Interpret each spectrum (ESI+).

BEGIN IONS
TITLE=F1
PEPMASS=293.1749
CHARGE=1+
81.0702 658 C6H9+
93.0701 486 C7H9+
95.0857 627 C7H11+
105.0701 564 C8H9+
107.0857 553 C8H11+
119.0857 823 C9H11+
121.1013 408 C9H13+
131.0857 505 C10H11+
133.1014 674 C10H13+
145.1014 641 C11H13+
157.1016 433 C12H13+
159.1171 546 C12H15+
173.0963 427 C12H13O+
173.1327 419 C13H17+
187.1484 429 C14H19+
201.1640 712 C15H21+ (loss of C2H4O4)
211.1484 505 C16H19+ (loss of CH6O4)
229.1592 763 C16H21O+ (loss of CH2O2 + H2O)
247.1696 437
257.1534 542 C17H21O2+ (loss of 2 H2O)
275.1643 999 C17H23O3+ (loss of H2O)
293.1760 800 precursor
END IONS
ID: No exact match. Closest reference: Verrucarol, CC1=CC2OC3CC(O)C(C)(C2(CO)CC1)C31CO1 ([M+H]+ 267.1591), shifted by +26.0157 (+C2H2). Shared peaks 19, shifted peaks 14. Likely C17H24O4, observed as [M+H]+. The link is tentative. It comes off at 8.7 min.

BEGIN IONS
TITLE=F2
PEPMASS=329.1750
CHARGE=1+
81.0701 699 C6H9+
95.0857 250 C7H11+
109.0650 511 C7H9O+
119.0857 255 C9H11+
143.0858 245 C11H11+
145.1015 266 C11H13+
155.0858 248 C12H11+
157.1014 345 C12H13+
171.1171 319 C13H15+
173.0964 259 C12H13O+
175.1118 255 C12H15O+
181.1014 357 C14H13+
185.0964 277 C13H13O+
199.1121 583 C14H15O+
217.1227 578 C14H17O2+
223.1481 328 C17H19+
241.1591 443 C17H21O+ (loss of C3H4O3)
245.1176 263 C15H17O3+ (loss of C5H8O)
265.1591 359 C19H21O+ (loss of CH2O2 + H2O)
283.1697 999 C19H23O2+ (loss of CH2O2)
311.1653 470 C20H23O3+ (loss of H2O)
329.1748 965 precursor
END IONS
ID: Ion formula C20H25O4+; adduct and structure open. Estimated probability 0.99. It comes off at 8.6 min.

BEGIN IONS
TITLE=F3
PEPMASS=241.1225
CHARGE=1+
81.0702 128 C6H9+
93.0700 171 C7H9+
95.0857 159 C7H11+
107.0857 158 C8H11+
111.0442 165 C6H7O2+
121.1014 187 C9H13+
135.1170 176
145.1015 139 C11H13+ (loss of C5H4O2)
147.0443 619 C9H7O2+ (loss of C7H10)
149.0600 522 C9H9O2+ (loss of C7H8)
153.1276 163
155.0858 195 C12H11+ (loss of C4H6O2)
163.1120 252
173.0600 328 C11H9O2+ (loss of C5H8)
181.1226 307
191.1071 192 C12H15O2+ (loss of C4H2)
195.1172 232 C15H15+ (loss of CH2O2)
197.1329 164 C15H17+ (loss of CO2)
208.0886 539 C15H12O+•
223.1129 999 C16H15O+ (loss of H2O)
223.1332 208
241.1230 529 precursor
END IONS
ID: Ion formula C16H17O2+; adduct and structure open. Estimated probability 1.00. It comes off at 7.6 min.

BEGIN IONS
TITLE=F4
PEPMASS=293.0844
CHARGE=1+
109.0285 146 C6H5O2+
111.0442 158 C6H7O2+
121.0397 123
156.9956 999 C6H5O3S+
199.0426 31
248.2094 62
251.0375 276 C12H11O4S+ (loss of C3H6)
293.0846 559 precursor
END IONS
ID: Ion formula C15H17O4S+; adduct and structure open. Estimated probability 1.00. It comes off at 9.0 min.

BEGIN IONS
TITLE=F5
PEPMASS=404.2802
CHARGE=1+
81.0702 469 C6H9+
83.0859 226 C6H11+
93.0701 169 C7H9+
95.0857 513 C7H11+
97.1013 166 C7H13+
101.0599 999 C5H9O2+
105.0700 237 C8H9+
107.0857 147 C8H11+
109.1015 478 C8H13+
119.0855 244 C9H11+
121.1015 201 C9H13+
123.1171 204 C9H15+
129.0184 237 C5H5O4+
131.0859 154 C10H11+
133.1014 190 C10H13+
145.1013 199 C11H13+
157.0135 152
177.0912 189 C11H13O2+
185.0809 154 C9H13O4+
243.1383 444 C16H19O2+
257.1537 208 C17H21O2+
299.2011 557 C20H27O2+
END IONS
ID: Ion formula probably C24H38NO4+. Estimated probability 0.84. It comes off at 10.6 min.

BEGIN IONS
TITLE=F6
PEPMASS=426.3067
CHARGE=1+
89.0599 421 C4H9O2+
93.0701 32
97.0651 30
99.0443 90 C5H7O2+
101.0599 250 C5H9O2+
107.0856 31
109.1014 38
133.0861 545 C6H13O3+
135.1169 63 C10H15+
153.1276 32
177.1123 57 C8H17O4+
197.1539 999 C12H21O2+
221.1382 45 C10H21O5+
239.1490 61 C10H23O6+
391.2119 35
391.2683 36
END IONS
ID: Ion C20H44NO8+, likely [M+NH4]+ of C20H40O8; structure open. Class: Fatty Acyls. Estimated probability 0.97. It comes off at 8.3 min.

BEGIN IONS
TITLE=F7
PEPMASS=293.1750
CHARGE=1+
81.0701 557 C6H9+
95.0857 488 C7H11+
105.0700 671 C8H9+
107.0857 692 C8H11+
119.0857 714 C9H11+
133.1014 819 C10H13+
145.1014 606 C11H13+
147.1172 761 C11H15+
151.1120 591
159.1172 708 C12H15+
169.1012 518
173.0965 448 C12H13O+
173.1326 458 C13H17+
187.1485 471 C14H19+
197.1328 585 C15H17+ (loss of C2H8O4)
211.1484 796 C16H19+ (loss of CH6O4)
215.1434 619 C15H19O+ (loss of C2H6O3)
229.1589 903 C16H21O+ (loss of CH2O2 + H2O)
247.1699 583
257.1542 893 C17H21O2+ (loss of 2 H2O)
275.1647 999 C17H23O3+ (loss of H2O)
293.1750 888 precursor
END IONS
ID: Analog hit: Verrucarol | CC1=CC2OC3CC(O)C(C)(C2(CO)CC1)C31CO1 | [M+H]+ | delta +26.0157 | +C2H2. 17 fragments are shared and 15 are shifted. That gives C17H24O4 ([M+H]+). Treat the relationship as a lead only. It comes off at 7.8 min.

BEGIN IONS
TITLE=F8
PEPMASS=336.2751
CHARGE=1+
85.1014 111 C6H13+
87.0443 65 C4H7O2+
89.0599 497
103.0755 70 C5H11O2+
107.0704 71 C4H11O3+
117.0548 999 C5H9O3+
119.0705 31
133.0861 95
151.0968 636 C6H15O4+
179.0916 201 C7H15O5+
319.2479 48 C17H35O5+ (loss of NH3)
319.2852 31
336.2714 130 precursor
END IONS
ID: Ion C17H38NO5+, likely [M+NH4]+ of C17H34O5; structure open. Estimated probability 0.98. It comes off at 10.9 min.
Candidates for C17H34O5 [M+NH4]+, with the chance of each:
- methyl 2-[2-(2-decoxyethoxy)ethoxy]acetate, CCCCCCCCCCOCCOCCOCC(=O)OC, p=22%
- something else, p=78%

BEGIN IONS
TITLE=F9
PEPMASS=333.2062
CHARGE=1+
81.0701 788 C6H9+
83.0494 301 C5H7O+
93.0700 283 C7H9+
95.0493 457 C6H7O+
95.0856 250 C7H11+
105.0700 289 C8H9+
107.0856 258 C8H11+
109.0650 999 C7H9O+
119.0856 271 C9H11+
125.0599 748 C7H9O2+
131.0857 277 C10H11+
135.0806 300 C9H11O+
143.0857 278 C11H11+
145.1014 314 C11H13+
151.0755 333 C9H11O2+
157.1016 308 C12H13+
171.1171 317 C13H15+
175.1122 383 C12H15O+
205.1226 476
235.1330 642
315.1956 831 C20H27O3+ (loss of H2O)
333.2056 487 precursor
END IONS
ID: Level 3: related to the [M+H-2H2O]+ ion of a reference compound, CC1CCC2(CO)C(C(=O)O)=CCCC2C1(C)CCC(CO)CCO, with +O -H2 (+13.9793 Da). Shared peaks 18, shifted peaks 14. Ion formula C20H29O4+. The link is tentative. It comes off at 9.1 min.

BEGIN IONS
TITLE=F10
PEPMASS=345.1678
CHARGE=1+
107.0493 12 C7H7O+
135.0806 254 C9H11O+
147.0808 9
161.0964 9
173.0963 24 C12H13O+
210.0762 14
234.1129 132
327.1598 12
345.1679 999 precursor
END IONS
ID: Ion C18H26NaO5+, likely [M+Na]+ of C18H26O5; structure open. This ion alone may not settle the call. Estimated probability 0.93. It comes off at 8.2 min.

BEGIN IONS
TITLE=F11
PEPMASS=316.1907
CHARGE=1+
81.0701 153 C6H9+
93.0700 847 C7H9+
95.0857 280 C7H11+
105.0700 329 C8H9+
107.0857 241 C8H11+
121.0649 277 C8H9O+
123.0805 137 C8H11O+
147.0442 484 C9H7O2+
149.0600 236 C9H9O2+
151.0756 773 C9H11O2+
197.1334 190 C15H17+
203.1432 120 C14H19O+
207.1178 238 C16H15+
221.1538 160 C14H21O2+ (loss of C5H5NO)
225.1280 599 C16H17O+ (loss of C3H9NO2)
235.1695 159 C15H23O2+ (loss of C4H3NO)
243.1383 345 C16H19O2+ (loss of C3H7NO)
271.1333 183 C17H19O3+ (loss of C2H7N)
289.1437 455
298.1820 141
298.2525 144
316.1900 999 precursor
END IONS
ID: Ion formula C19H26NO3+; adduct and structure open. Estimated probability 0.99. It comes off at 8.7 min.

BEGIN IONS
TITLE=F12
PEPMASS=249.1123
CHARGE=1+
95.0493 246 C6H7O+
105.0701 93 C8H9+
119.0858 112 C9H11+
121.0650 127 C8H9O+
129.0701 88 C10H9+
131.0856 110 C10H11+
133.1013 118 C10H13+
137.0600 107
143.0857 165 C11H11+
151.0392 109
157.1014 384 C12H13+ (loss of C2H4O4)
161.0964 323 C11H13O+ (loss of C3H4O3)
165.0549 175
175.1119 225 C12H15O+ (loss of C2H2O3)
185.0962 246 C13H13O+ (loss of CH2O2 + H2O)
187.1117 85
189.0913 131 C12H13O2+ (loss of C2H4O2)
203.1069 999 C13H15O2+ (loss of CH2O2)
213.0916 118 C14H13O2+ (loss of 2 H2O)
231.1019 252 C14H15O3+ (loss of H2O)
231.1375 82
249.1092 177
END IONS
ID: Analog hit: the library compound | CC(C(=O)O)=C1CCC2(C)CCC(=O)C(C)C2C1=O | [M+H]+ | delta -16.0313 | -CH4. (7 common, 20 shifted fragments) Ion C14H17O4+, neutral C14H16O4. The scaffold is a hypothesis. It comes off at 8.6 min.

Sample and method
Source given for the study: environmental samples
Mass spectrometer: Q Exactive
Study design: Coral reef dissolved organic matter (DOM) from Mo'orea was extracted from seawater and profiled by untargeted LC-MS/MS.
Method: Q Exactive LC-MS/MS, PPL extract
Material: seawater DOM (PPL extract)
Setting: coral reef, Mo'orea
Dataset: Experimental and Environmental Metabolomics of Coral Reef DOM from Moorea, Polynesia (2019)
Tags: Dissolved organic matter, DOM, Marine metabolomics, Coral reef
